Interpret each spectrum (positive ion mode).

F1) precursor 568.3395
(86.0965,21%) C5H12N+
(104.1069,84%) C5H14NO+
(124.9997,9%) C2H6O4P+
(184.0732,100%) C5H15NO4P+
(550.3287,8%) C30H49NO6P+ (H2O lost)
(568.3395,18%) C30H51NO7P+ precursor
What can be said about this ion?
Lipid: LPC 22:6 (C30H50NO7P, [M+H]+). Double-bond position and branching are not determined. RT 10.1 min.

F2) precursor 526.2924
(79.0544,16%) C6H7+
(81.0700,17%) C6H9+
(91.0542,15%) C7H7+
(93.0698,24%) C7H9+
(95.0856,18%) C7H11+
(98.9840,13%) H4O4P+
(104.1067,8%)
(105.0697,16%) C8H9+
(107.0854,14%) C8H11+
(117.0700,12%) C9H9+
(119.0856,12%) C9H11+
(129.0698,7%) C10H9+
(131.0856,20%) C10H11+
(133.1011,9%) C10H13+
(143.0850,7%) C11H11+
(145.1014,6%) C11H13+
(147.1164,7%) C11H15+
(155.0867,5%)
(159.1167,7%) C12H15+
(161.0973,5%)
(169.1013,6%) C13H13+
(171.1174,10%) C13H15+
(199.1478,6%) C15H19+
(282.2297,5%)
(354.2758,9%)
(385.2736,100%) C25H37O3+
(508.2810,7%) C27H43NO6P+ (H2O lost)
Which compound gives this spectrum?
Fragments are those of a lysophosphatidylethanolamine. Mass fits LPE 22:6, C27H44NO7P, as [M+H]+. RT 10.0 min.

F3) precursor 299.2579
(81.0700,100%) C6H9+
(83.0856,69%) C6H11+
(85.1012,27%) C6H13+
(93.0698,26%) C7H9+
(95.0855,92%) C7H11+
(97.1011,75%) C7H13+
(105.0698,16%) C8H9+
(107.0855,26%) C8H11+
(109.1010,62%) C8H13+
(111.1167,30%) C8H15+
(119.0854,22%) C9H11+
(121.1011,26%) C9H13+
(123.1167,52%) C9H15+
(133.1010,35%) C10H13+
(135.1168,18%) C10H15+
(137.1321,19%) C10H17+
(141.1273,40%) C9H17O+
(147.1168,27%) C11H15+
(149.1323,14%) C11H17+
(155.1428,45%) C10H19O+
(161.1323,27%) C12H17+
(163.1480,15%) C12H19+
(175.1480,19%)
(245.2262,50%) C18H29+ (3 H2O lost)
(253.2522,18%) C17H33O+ (CH2O2 lost)
(263.2366,44%) C18H31O+ (2 H2O lost)
(281.2466,18%) C18H33O2+ (H2O lost)
(299.2555,35%) C18H35O3+ precursor
Which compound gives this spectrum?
Composition C18H35O3+; not identified further. RT 10.0 min.

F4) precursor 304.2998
(91.0542,42%) C7H7+
(175.0153,2%)
(212.2372,25%) C14H30N+ (C7H8 lost)
(304.2999,100%) C21H38N+ precursor
What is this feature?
Composition C21H38N+; not identified further. Class: Benzene and substituted derivatives. RT 10.2 min.

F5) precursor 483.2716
(83.0856,8%) C6H11+
(97.1012,9%) C7H13+
(98.9841,9%) H4O4P+
(155.0103,21%) C3H8O5P+
(237.2213,3%)
(311.2578,100%) C19H35O3+
(447.2503,13%) C22H40O7P+ (2 H2O lost)
What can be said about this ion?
Ion C22H44O9P+, likely [M+H]+ of C22H43O9P; structure open. Class: Glycerophospholipids. RT 10.3 min.

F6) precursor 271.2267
(81.0700,89%) C6H9+
(83.0856,69%) C6H11+
(85.0648,42%) C5H9O+
(93.0699,26%) C7H9+
(95.0855,94%) C7H11+
(97.1011,78%) C7H13+
(99.0803,70%) C6H11O+
(107.0854,21%) C8H11+
(109.1011,76%) C8H13+
(111.1167,45%) C8H15+
(119.0855,28%)
(121.1011,43%) C9H13+
(123.1166,42%) C9H15+
(133.1010,32%) C10H13+
(135.1166,38%) C10H15+
(137.1322,29%) C10H17+
(147.1169,35%) C11H15+
(151.1116,15%)
(151.1480,25%) C11H19+
(161.1325,25%)
(165.1271,14%)
(175.1479,15%) C13H19+ (C3H12O3 lost)
(207.2106,28%)
(217.1952,53%) C16H25+ (3 H2O lost)
(225.2211,29%)
(235.2055,36%) C16H27O+ (2 H2O lost)
(253.2166,15%) C16H29O2+ (H2O lost)
(271.2299,100%)
Which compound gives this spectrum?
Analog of 12-Hydroxy lauric acid (O=C(O)CCCCCCCCCCCO); mass difference +54.0470, +C4H6. 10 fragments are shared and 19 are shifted. Likely C16H30O3, observed as [M+H]+. The scaffold is a hypothesis. RT 10.3 min.

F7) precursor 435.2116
(146.9816,25%) C2H5NaO4P+
(155.0678,4%) C6H12NaO3+
(160.9609,9%) C2H3NaO5P+
(178.9710,1%)
(188.0079,1%)
(203.0440,6%) C6H13NaO4P+
(217.0234,3%) C6H11NaO5P+
(235.0341,19%) C6H13NaO6P+
(279.0602,2%) C8H17NaO7P+
(321.1436,2%) C12H27NaO6P+
(335.1228,35%) C12H25NaO7P+
(379.1482,1%)
(435.2115,100%) C18H37NaO8P+ precursor
Best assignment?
Ion C18H37NaO8P+, likely [M+Na]+ of C18H37O8P; structure open. Class: Organic phosphoric acids and derivatives. RT 10.4 min.
Possible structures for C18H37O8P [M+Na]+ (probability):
  bis(2-butoxyethyl) 2-(4-oxobutoxy)ethyl phosphate, CCCCOCCOP(=O)(OCCOCCCC)OCCOCCCC=O (22%)
  CCCCOCCOP(=O)(OCCOCCCC)OCC(=O)OCCCC (in silico) (12%)
  not listed (66%)

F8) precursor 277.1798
(137.0595,5%) C8H9O2+
(161.0959,69%) C11H13O+
(165.0544,52%) C9H9O3+
(175.1115,17%) C12H15O+
(179.1064,34%) C11H15O2+ (C6H10O lost)
(203.1063,44%) C13H15O2+ (C4H10O lost)
(219.1378,3%)
(221.1170,100%) C13H17O3+ (C4H8 lost)
(236.1724,4%)
Identity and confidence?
Composition C17H25O3+; not identified further. RT 10.3 min.

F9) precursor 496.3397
(86.0965,16%) C5H12N+
(104.1069,81%) C5H14NO+
(124.9998,6%) C2H6O4P+
(184.0732,100%) C5H15NO4P+
(313.2724,3%)
(478.3287,10%) C24H49NO6P+ (H2O lost)
(496.3401,27%) C24H51NO7P+ precursor
What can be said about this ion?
Lipid: LPC 16:0 (C24H50NO7P, [M+H]+). RT 10.3 min.

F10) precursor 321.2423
(81.0700,3%) C6H9+
(93.0698,2%) C7H9+
(95.0855,4%) C7H11+
(107.0855,3%) C8H11+
(109.0647,3%)
(109.1012,2%) C8H13+
(119.0855,2%) C9H11+
(121.1011,3%) C9H13+
(123.0803,13%) C8H11O+
(133.1012,2%) C10H13+
(137.0960,2%) C9H13O+
(147.1167,1%) C11H15+
(151.1117,20%) C10H15O+
(165.1276,1%) C11H17O+
(179.1429,42%) C12H19O+
(187.1478,1%)
(193.1588,1%) C13H21O+
(265.1796,12%) C16H25O3+ (C4H8 lost)
(303.2317,6%) C20H31O2+ (H2O lost)
(321.2422,100%) C20H33O3+ precursor
What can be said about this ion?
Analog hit: FA 18:3;O | [M+H-H2O]+ | delta +44.0262 | +C2H4O. 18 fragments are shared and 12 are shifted. That gives C20H33O3+. The scaffold is a hypothesis. RT 10.3 min.

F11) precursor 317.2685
(81.0700,95%) C6H9+
(83.0856,87%) C6H11+
(85.1012,20%) C6H13+
(93.0698,25%) C7H9+
(95.0854,100%) C7H11+
(97.1011,90%) C7H13+
(107.0854,30%) C8H11+
(109.1011,67%) C8H13+
(111.1167,40%) C8H15+
(119.0854,27%) C9H11+
(121.1010,28%) C9H13+
(123.1166,44%) C9H15+
(133.1010,48%) C10H13+
(135.1165,21%) C10H15+
(137.1323,22%) C10H17+
(141.1271,33%) C9H17O+
(147.1166,33%) C11H15+
(149.1324,18%) C11H17+
(151.1117,17%) C10H15O+
(155.1429,38%) C10H19O+
(161.1324,34%) C12H17+
(165.1271,18%) C11H17O+
(175.1480,20%)
(245.2261,61%) C18H29+ (H8O4 lost)
(263.2367,42%) C18H31O+ (3 H2O lost)
(276.1647,41%)
(281.2472,25%) C18H33O2+ (2 H2O lost)
(299.2578,20%)
Best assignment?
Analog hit: 8-hydroxy-8-(3-octyloxiran-2-yl)octanoic acid | CCCCCCCCC1OC1C(O)CCCCCCC(=O)O | [M+H]+ | delta +2.0157 | +H2. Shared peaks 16, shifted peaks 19. So [M+H]+ of C18H36O4. The scaffold is a hypothesis. RT 10.0 min.

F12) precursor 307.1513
(81.0700,7%) C6H9+
(83.0857,6%) C6H11+
(91.0541,3%) C7H7+
(93.0699,6%) C7H9+
(95.0854,11%) C7H11+
(97.0648,13%) C6H9O+
(105.0698,6%) C8H9+
(107.0852,5%) C8H11+
(109.1012,10%) C8H13+
(119.0854,7%) C9H11+
(121.1011,4%) C9H13+
(123.1166,5%) C9H15+
(131.0854,4%) C10H11+
(133.1009,7%) C10H13+
(135.1166,6%) C10H15+
(145.1015,6%) C11H13+
(147.1170,6%) C11H15+
(149.0957,4%) C10H13O+
(159.1170,5%) C12H15+
(161.1324,6%) C12H17+
(173.1317,4%) C13H17+
(187.1479,3%) C14H19+
(197.1322,4%)
(247.1688,4%)
(251.0914,4%)
(289.1807,7%)
(289.2162,10%)
(307.1516,100%) C15H24NaO5+ precursor
What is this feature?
Ion C15H24NaO5+, likely [M+Na]+ of C15H24O5; structure open. RT 10.0 min.
Possible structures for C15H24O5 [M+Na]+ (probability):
  Dihydroartemisinin, CC1CCC2C(C)C(O)OC3OC4(C)CCC1C32OO4 (6%)
  CC1COC2OC3(C)CC(O)C4C(C)CCC1C24OO3 (5%)
  Miwanensin, CC1C2CC3(CC(=O)O2)C(C)CC(O)C3(O)C1(C)CO (4%)
  not listed (85%)

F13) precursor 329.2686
(79.0545,17%) C6H7+
(81.0700,82%) C6H9+
(83.0856,46%) C6H11+
(85.1014,11%) C6H13+
(93.0699,42%) C7H9+
(95.0855,70%) C7H11+
(97.0650,21%) C6H9O+
(97.1012,41%) C7H13+
(107.0855,34%) C8H11+
(109.1011,43%) C8H13+
(111.0803,17%) C7H11O+
(111.1170,13%) C8H15+
(113.0595,9%) C6H9O2+
(121.1011,100%) C9H13+
(123.1169,45%) C9H15+
(125.0963,13%) C8H13O+
(135.1167,86%) C10H15+
(137.1327,29%) C10H17+
(139.1115,13%) C9H15O+
(141.1273,11%) C9H17O+
(149.1323,33%) C11H17+
(163.1482,15%) C12H19+
(175.0149,19%)
(176.0186,12%)
(219.2106,93%) C16H27+
(237.2213,84%) C16H29O+ (C3H8O3 lost)
(311.1999,12%)
(311.2578,90%) C19H35O3+ (H2O lost)
Identity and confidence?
Ion C19H37O4+, likely [M+H]+ of C19H36O4; structure open. Class: Glycerolipids. RT 10.2 min.

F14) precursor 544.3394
(86.0965,19%) C5H12N+
(104.1069,78%) C5H14NO+
(124.9997,8%) C2H6O4P+
(184.0732,100%) C5H15NO4P+
(526.3291,8%) C28H49NO6P+ (H2O lost)
(544.3400,22%) C28H51NO7P+ precursor
Which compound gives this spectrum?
Level 3: LPC 20:4 | C28H50NO7P | [M+H]+. The chain is known only by its carbons and double bonds. RT 10.0 min.

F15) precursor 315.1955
(81.0699,6%) C6H9+
(93.0699,3%)
(95.0491,4%) C6H7O+
(95.0855,6%) C7H11+
(107.0855,6%) C8H11+
(109.1012,5%) C8H13+
(119.0852,3%)
(121.1010,3%)
(131.0856,4%) C10H11+
(133.1016,3%)
(145.0648,4%)
(147.0805,4%)
(149.0595,4%) C9H9O2+
(157.1008,3%)
(159.1168,3%)
(171.0803,3%)
(171.1167,3%)
(173.1327,6%) C13H17+
(187.1116,96%) C13H15O+
(199.1116,10%) C14H15O+
(213.1279,7%) C15H17O+
(227.1431,7%) C16H19O+ (C4H8O2 lost)
(229.1952,37%) C17H25+ (C3H2O3 lost)
(241.1949,6%) C18H25+ (C2H2O3 lost)
(269.1905,13%) C19H25O+ (CH2O2 lost)
(297.1848,56%) C20H25O2+ (H2O lost)
(315.1949,100%) C20H27O3+ precursor
Best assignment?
Composition C20H27O3+; not identified further. Class: Prenol lipids. RT 10.1 min.

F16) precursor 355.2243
(83.0856,20%) C6H11+
(95.0854,5%) C7H11+
(98.9841,21%) H4O4P+
(101.0961,26%) C6H13O+
(109.1012,5%) C8H13+
(124.9999,6%) C2H6O4P+
(142.1225,6%)
(143.0104,13%) C2H8O5P+
(199.0728,100%) C6H16O5P+
(255.1354,27%) C10H24O5P+
(299.1616,13%) C12H28O6P+ (C4H8 lost)
(355.2265,11%) C16H36O6P+ precursor
What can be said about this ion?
Ion C16H36O6P+, likely [M+H]+ of C16H35O6P; structure open. Class: Organic phosphoric acids and derivatives. RT 10.4 min.
Possible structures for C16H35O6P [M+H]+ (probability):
  CCCCOCCOP(=O)(OCCCC)OCCOCCCC (in silico) (22%)
  not listed (78%)

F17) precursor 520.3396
(86.0964,18%) C5H12N+
(91.0541,3%)
(95.0856,3%)
(100.1121,5%) C6H14N+
(104.1069,83%) C5H14NO+
(124.9997,7%) C2H6O4P+
(144.1020,7%) C7H14NO2+
(184.0732,100%) C5H15NO4P+
(236.1491,20%)
(502.3324,10%)
What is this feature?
Fragments are those of a lysophosphatidylcholine. Mass fits LPC 18:2, C26H50NO7P, as [M+H]+. RT 10.0 min.

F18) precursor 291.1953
(81.0698,13%)
(91.0544,7%) C7H7+
(93.0701,12%) C7H9+
(105.0700,10%) C8H9+
(107.0857,8%) C8H11+
(109.0651,10%)
(109.1014,10%)
(119.0858,10%) C9H11+
(121.1014,8%) C9H13+
(123.0808,11%) C8H11O+
(133.1016,11%) C10H13+
(135.0808,12%) C9H11O+
(145.1016,9%) C11H13+
(147.1170,9%) C11H15+
(149.0965,7%) C10H13O+
(151.0762,8%)
(157.1013,8%) C12H13+
(159.1176,7%) C12H15+
(161.0968,7%) C11H13O+
(171.1175,7%) C13H15+
(175.1128,8%)
(187.1483,6%)
(191.1428,100%) C13H19O+
(233.1534,13%) C15H21O2+ (C3H6O lost)
(245.1902,8%) C17H25O+ (CH2O2 lost)
(255.1755,6%)
(273.1859,30%)
(291.1952,99%) C18H27O3+ precursor
Which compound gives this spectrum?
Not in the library, but it fragments like 4-hydroxy-2,6,9,9-tetramethylcycloundeca-2,6,10-trien-1-one (CC1=CCC(C)(C)C=CC(=O)C(C)=CC(O)C1) offset by +56.0262 = +C3H4O. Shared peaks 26, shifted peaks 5. Formula C18H26O3, [M+H]+. Treat the relationship as a lead only. RT 10.0 min.

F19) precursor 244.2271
(81.0701,11%) C6H9+
(82.0737,6%)
(83.0859,8%) C6H11+
(85.0654,8%) C5H9O+
(85.1015,13%) C6H13+
(95.0856,36%) C7H11+
(97.1013,9%) C7H13+
(109.1016,15%) C8H13+
(110.1053,6%)
(180.1755,7%) C12H22N+ (C2H8O2 lost)
(183.1746,9%) C12H23O+ (C2H7NO lost)
(185.1334,6%)
(188.0519,4%)
(203.1080,4%)
(203.1267,5%)
(203.1434,22%)
(226.1811,28%)
(244.2273,100%) C14H30NO2+ precursor
Identity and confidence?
Ion C14H30NO2+, likely [M+H]+ of C14H29NO2; structure open. RT 10.2 min.
Possible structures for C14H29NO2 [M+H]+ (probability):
  N-(hydroxymethyl)tridecanamide, CCCCCCCCCCCCC(=O)NCO (26%)
  N-lauroylethanolamine, CCCCCCCCCCCC(=O)NCCO (4%)
  N-hydroxytetradecanamide, CCCCCCCCCCCCCC(=O)NO (4%)
  not listed (66%)

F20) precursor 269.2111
(81.0700,10%) C6H9+
(85.1012,8%) C6H13+
(93.0700,5%) C7H9+
(95.0855,12%) C7H11+
(97.1011,5%) C7H13+
(107.0854,6%) C8H11+
(109.1012,9%) C8H13+
(113.0960,10%) C7H13O+
(121.1013,10%) C9H13+
(123.1167,6%) C9H15+
(125.0962,10%) C8H13O+
(135.1167,6%) C10H15+
(141.1273,18%) C9H17O+
(149.1321,4%)
(155.1066,100%) C9H15O2+
(205.1949,4%) C15H25+ (CH2O2 + H2O lost)
(223.2056,18%) C15H27O+ (CH2O2 lost)
(233.1901,5%) C16H25O+ (2 H2O lost)
(251.2007,16%) C16H27O2+ (H2O lost)
Annotation?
Composition C16H29O3+; not identified further. RT 10.2 min.

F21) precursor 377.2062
(81.0699,2%) C6H9+
(83.0855,1%) C6H11+
(95.0856,1%) C7H11+
(101.0709,8%)
(107.0856,1%) C8H11+
(109.1009,2%) C8H13+
(121.1006,1%) C9H13+
(123.1165,1%) C9H15+
(133.1013,1%) C10H13+
(135.1161,1%) C10H15+
(141.0885,4%) C6H14NaO2+
(146.9817,10%) C2H5NaO4P+
(159.1167,1%) C12H15+
(161.1315,1%) C12H17+
(183.2219,1%)
(189.1268,1%) C13H17O+
(203.0438,3%) C6H13NaO4P+
(221.0558,5%)
(277.1175,15%) C10H23NaO5P+
(289.2505,1%)
(321.1441,9%) C12H27NaO6P+ (C4H8 lost)
(326.9605,1%)
(359.2565,2%)
(377.2053,100%) C16H35NaO6P+ precursor
Annotation?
Ion C16H35NaO6P+, likely [M+Na]+ of C16H35O6P; structure open. Class: Organic phosphoric acids and derivatives. RT 10.4 min.
Possible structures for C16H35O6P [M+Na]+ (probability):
  CCCCOCCOP(=O)(OCCCC)OCCOCCCC (in silico) (22%)
  not listed (78%)

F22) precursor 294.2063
(161.0959,32%) C11H13O+
(165.0544,17%) C9H9O3+
(175.1115,9%) C12H15O+
(179.1064,8%) C11H15O2+
(203.1063,41%)
(221.1170,100%) C13H17O3+ (C4H11N lost)
(277.1794,4%)
What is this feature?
Composition C17H28NO3+; not identified further. Class: Benzene and substituted derivatives. RT 10.4 min.

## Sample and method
Source given for the study: environmental samples
Mass spectrometer: Q Exactive
Preparation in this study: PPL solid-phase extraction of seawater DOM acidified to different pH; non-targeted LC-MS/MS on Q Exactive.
Study design: Ocean dissolved organic matter (DOM) from a coastal pier was extracted on PPL sorbent at different sample pH values to optimize extraction. Duplicate extractions at pH 3 to 6 are compared, with blanks included.
Treatment: sample pH 4 before extraction
Extract: PPL solid-phase extraction at pH 4
Material: seawater dissolved organic matter
Setting: coastal pier, seawater
Title: Non-targted LC-MS/MS of SIO Pier DOM samples pH-opti
